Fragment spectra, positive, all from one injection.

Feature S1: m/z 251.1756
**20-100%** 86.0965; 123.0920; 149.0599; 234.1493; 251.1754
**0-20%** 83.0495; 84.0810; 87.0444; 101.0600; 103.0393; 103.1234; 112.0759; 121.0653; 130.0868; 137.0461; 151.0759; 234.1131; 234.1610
Ion formula probably C14H23N2O2+. Estimated probability 0.83. It comes off at 1.3 min.
Assigned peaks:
  83.0495 C5H7O+
  84.0810 C5H10N+
  86.0965 C5H12N+
  87.0444 C4H7O2+
  101.0600 C5H9O2+
  103.1234 C5H15N2+
  112.0759 C6H10NO+
  121.0653 C8H9O+
  123.0920 C7H11N2+
  130.0868 C6H12NO2+
  149.0599 C9H9O2+
  151.0759 C9H11O2+
  234.1493 C14H20NO2+ loss of NH3
  251.1754 C14H23N2O2+ precursor

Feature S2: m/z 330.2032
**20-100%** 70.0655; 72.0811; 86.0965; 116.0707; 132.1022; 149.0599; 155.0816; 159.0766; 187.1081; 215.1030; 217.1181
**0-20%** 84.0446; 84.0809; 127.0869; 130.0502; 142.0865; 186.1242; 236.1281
Likely formula C15H27N3O5 ([M+H]+, ion C15H28N3O5+). Estimated probability 0.94. It comes off at 1.0 min.
Assigned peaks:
  70.0655 C4H8N+
  72.0811 C4H10N+
  84.0446 C4H6NO+
  84.0809 C5H10N+
  86.0965 C5H12N+
  116.0707 C5H10NO2+
  127.0869 C6H11N2O+
  130.0502 C5H8NO3+
  132.1022 C6H14NO2+
  142.0865 C7H12NO2+
  149.0599 C9H9O2+
  155.0816 C7H11N2O2+
  159.0766 C6H11N2O3+
  186.1242 C8H16N3O2+
  187.1081 C8H15N2O3+
  215.1030 C9H15N2O4+
  217.1181 C9H17N2O4+
  236.1281 C13H18NO3+ loss of C2H10N2O2

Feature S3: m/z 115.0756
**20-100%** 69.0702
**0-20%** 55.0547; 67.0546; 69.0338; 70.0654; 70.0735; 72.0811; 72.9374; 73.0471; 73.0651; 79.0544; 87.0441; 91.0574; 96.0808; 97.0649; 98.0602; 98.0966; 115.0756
Likely formula C6H10O2 ([M+H]+, ion C6H11O2+). Likely class: Lactones. Estimated probability 0.99. It comes off at 1.1 min.
Ranked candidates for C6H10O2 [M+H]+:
  31% Caprolactone, O=C1CCCCCO1
  5% 5-Hexanolide, CC1CCCC(=O)O1
  4% Gamma-Caprolactone, CCC1CCC(=O)O1
  60% something else
Assigned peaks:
  69.0702 C5H9+ loss of CH2O2
  73.0651 C4H9O+ loss of C2H2O
  97.0649 C6H9O+ loss of H2O
  115.0756 C6H11O2+ precursor

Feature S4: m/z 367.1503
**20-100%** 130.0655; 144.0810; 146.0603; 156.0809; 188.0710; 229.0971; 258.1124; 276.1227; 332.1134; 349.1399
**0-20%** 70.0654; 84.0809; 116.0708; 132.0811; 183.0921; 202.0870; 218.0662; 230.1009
Likely formula C17H22N2O7 ([M+H]+, ion C17H23N2O7+). Estimated probability 0.94. It comes off at 0.8 min.
Ranked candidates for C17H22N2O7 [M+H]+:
  9% 1-beta-D-Glucopyranosyl-L-tryptophan, NC(Cc1cn(C2OC(CO)C(O)C(O)C2O)c2ccccc12)C(=O)O
  6% Tryptophan 2-C-mannoside, NC(Cc1c(C2OC(CO)C(O)C(O)C2O)[nH]c2ccccc12)C(=O)O
  85% something else
Assigned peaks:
  70.0654 C4H8N+
  84.0809 C5H10N+
  116.0708 C5H10NO2+
  130.0655 C9H8N+
  132.0811 C9H10N+
  144.0810 C10H10N+
  146.0603 C9H8NO+
  156.0809 C11H10N+
  183.0921 C12H11N2+
  188.0710 C11H10NO2+
  202.0870 C12H12NO2+
  218.0662 C8H12NO6+
  229.0971 C13H13N2O2+
  258.1124 C15H16NO3+
  276.1227 C15H18NO4+ loss of C2H5NO3
  332.1134 C17H18NO6+ loss of H2O + NH3
  349.1399 C17H21N2O6+ loss of H2O

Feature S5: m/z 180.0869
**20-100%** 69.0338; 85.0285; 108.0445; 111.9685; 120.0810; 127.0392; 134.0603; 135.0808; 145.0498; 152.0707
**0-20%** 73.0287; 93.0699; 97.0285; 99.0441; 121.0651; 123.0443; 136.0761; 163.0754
Composition C6H14NO5+; not identified further. Estimated probability 0.90. It comes off at 1.5 min.
Assigned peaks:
  69.0338 C4H5O+
  73.0287 C3H5O2+
  85.0285 C4H5O2+ loss of C2H9NO3
  97.0285 C5H5O2+ loss of CH9NO3
  99.0441 C5H7O2+ loss of CH7NO3
  127.0392 C6H7O3+ loss of 2 H2O + NH3
  145.0498 C6H9O4+ loss of H2O + NH3

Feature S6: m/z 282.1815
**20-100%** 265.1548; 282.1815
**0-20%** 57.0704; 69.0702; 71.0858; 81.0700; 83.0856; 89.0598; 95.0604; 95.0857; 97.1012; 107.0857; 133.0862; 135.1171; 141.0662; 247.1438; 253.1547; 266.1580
Ion formula probably C14H24N3O3+. Estimated probability 0.63. It comes off at 1.6 min.
Assigned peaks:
  57.0704 C4H9+
  69.0702 C5H9+
  71.0858 C5H11+
  81.0700 C6H9+
  83.0856 C6H11+
  95.0604 C5H7N2+
  95.0857 C7H11+
  97.1012 C7H13+
  107.0857 C8H11+
  135.1171 C10H15+
  141.0662 C6H9N2O2+
  247.1438 C14H19N2O2+ loss of H2O + NH3
  253.1547 C13H21N2O3+ loss of CH3N
  265.1548 C14H21N2O3+ loss of NH3
  282.1815 C14H24N3O3+ precursor

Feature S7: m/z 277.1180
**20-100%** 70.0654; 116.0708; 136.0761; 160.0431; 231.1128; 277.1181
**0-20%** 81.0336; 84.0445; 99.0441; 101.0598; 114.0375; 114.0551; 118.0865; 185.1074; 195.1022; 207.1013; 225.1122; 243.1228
Ion formula probably C14H17N2O4+. Estimated probability 0.59. It comes off at 0.8 min.
Assigned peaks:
  70.0654 C4H8N+
  81.0336 C5H5O+
  84.0445 C4H6NO+
  99.0441 C5H7O2+
  101.0598 C5H9O2+
  114.0551 C5H8NO2+
  116.0708 C5H10NO2+
  118.0865 C5H12NO2+
  136.0761 C8H10NO+
  185.1074 C12H13N2+ loss of C2H4O4
  195.1022 C11H15O3+ loss of C3H2N2O
  207.1013 C12H15O3+ loss of C2H2N2O
  231.1128 C13H15N2O2+ loss of CH2O2
  277.1181 C14H17N2O4+ precursor

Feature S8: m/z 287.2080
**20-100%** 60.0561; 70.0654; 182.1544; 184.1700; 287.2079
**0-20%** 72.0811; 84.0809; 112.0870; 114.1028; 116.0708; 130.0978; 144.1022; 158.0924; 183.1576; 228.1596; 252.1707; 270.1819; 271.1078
Likely formula C13H26N4O3 ([M+H]+, ion C13H27N4O3+). Likely class: Carboxylic acids and derivatives. Estimated probability 0.96. It comes off at 1.1 min.
Assigned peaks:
  70.0654 C4H8N+
  72.0811 C4H10N+
  84.0809 C5H10N+
  112.0870 C5H10N3+
  114.1028 C5H12N3+
  116.0708 C5H10NO2+
  130.0978 C5H12N3O+
  144.1022 C7H14NO2+
  158.0924 C6H12N3O2+
  182.1544 C11H20NO+
  184.1700 C11H22NO+
  228.1596 C12H22NO3+ loss of CH5N3
  252.1707 C13H22N3O2+ loss of H2O + NH3
  270.1819 C13H24N3O3+ loss of NH3
  287.2079 C13H27N4O3+ precursor

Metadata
Organism: Homo sapiens
Instrument: Q Exactive
Study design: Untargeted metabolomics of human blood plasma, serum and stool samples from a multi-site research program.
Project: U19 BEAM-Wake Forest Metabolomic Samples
